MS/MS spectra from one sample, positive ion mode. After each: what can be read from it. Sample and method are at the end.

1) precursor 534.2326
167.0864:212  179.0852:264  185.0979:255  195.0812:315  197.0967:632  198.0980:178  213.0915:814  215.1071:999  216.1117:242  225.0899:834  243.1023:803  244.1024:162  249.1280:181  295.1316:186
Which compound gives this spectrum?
C27H36NO10+; most likely C27H32O10 as [M+NH4]+. No structure assigned. Estimated probability 0.92. Elutes at 304 s.
Peak assignments: 295.1316: C19H19O3+ | 249.1280: C18H17O+ | 244.1024: C7H18NO8+ | 243.1023: C15H15O3+ | 225.0899: C15H13O2+ | 215.1071: C14H15O2+ | 213.0915: C14H13O2+ | 197.0967: C14H13O+ | 195.0812: C14H11O+ | 179.0852: C14H11+ | 167.0864: C13H11+

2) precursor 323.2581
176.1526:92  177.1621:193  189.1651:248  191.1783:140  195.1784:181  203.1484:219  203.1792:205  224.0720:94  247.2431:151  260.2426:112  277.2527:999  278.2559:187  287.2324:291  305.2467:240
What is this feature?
Ion formula C20H35O3+; adduct and structure open. Estimated probability 0.99. Elutes at 373 s.
Peak assignments: 305.2467: C20H33O2+ (H2O lost) | 277.2527: C19H33O+ (CH2O2 lost) | 203.1792: C15H23+ | 191.1783: C14H23+

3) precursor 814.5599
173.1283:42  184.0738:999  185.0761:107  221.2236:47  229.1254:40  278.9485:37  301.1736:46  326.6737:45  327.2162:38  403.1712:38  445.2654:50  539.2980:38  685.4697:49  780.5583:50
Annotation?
Ion formula C44H81NO10P+; adduct and structure open. Likely class: Glycerophospholipids. Estimated probability 0.91. Elutes at 522 s.
Peak assignments: 184.0738: C5H15NO4P+

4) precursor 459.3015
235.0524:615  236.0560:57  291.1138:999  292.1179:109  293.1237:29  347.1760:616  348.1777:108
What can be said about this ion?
C28H44O3P+; most likely C28H43O3P as [M+H]+. No structure assigned. Likely class: Benzene and substituted derivatives. Estimated probability 0.91. Elutes at 565 s.
Peak assignments: 347.1760: C20H28O3P+ | 291.1138: C16H20O3P+ | 235.0524: C12H12O3P+
Candidates for C28H43O3P [M+H]+, with the chance of each: bis(2,4-ditert-butylphenyl) hydrogen phosphite, CC(C)(C)c1ccc(OP(O)Oc2ccc(C(C)(C)C)cc2C(C)(C)C)c(C(C)(C)C)c1: 0.49 | bis(3,5-ditert-butylphenyl) hydrogen phosphite, CC(C)(C)c1cc(OP(O)Oc2cc(C(C)(C)C)cc(C(C)(C)C)c2)cc(C(C)(C)C)c1: 0.03 | bis(3,4-ditert-butylphenyl) hydrogen phosphite, CC(C)(C)c1ccc(OP(O)Oc2ccc(C(C)(C)C)c(C(C)(C)C)c2)cc1C(C)(C)C: 0.03 | other: 0.45

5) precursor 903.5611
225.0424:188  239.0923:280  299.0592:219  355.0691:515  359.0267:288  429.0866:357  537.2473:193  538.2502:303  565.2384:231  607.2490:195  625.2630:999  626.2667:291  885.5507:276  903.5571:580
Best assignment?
Ion formula C55H75N4O7+; adduct and structure open. Estimated probability 1.00. Elutes at 693 s.
Peak assignments: 903.5571: C55H75N4O7+ precursor | 885.5507: C55H73N4O6+ (H2O lost) | 625.2630: C35H37N4O7+ | 538.2502: C38H34O3+• | 537.2473: C32H33N4O4+ | 355.0691: C18H13NO7+• | 225.0424: C13H7NO3+•

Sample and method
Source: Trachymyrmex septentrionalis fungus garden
Acquired on: maXis
Extract: dichloromethane/methanol
Material: fungus garden
Method: C18 reversed phase, ESI, maXis Q-TOF
Dataset: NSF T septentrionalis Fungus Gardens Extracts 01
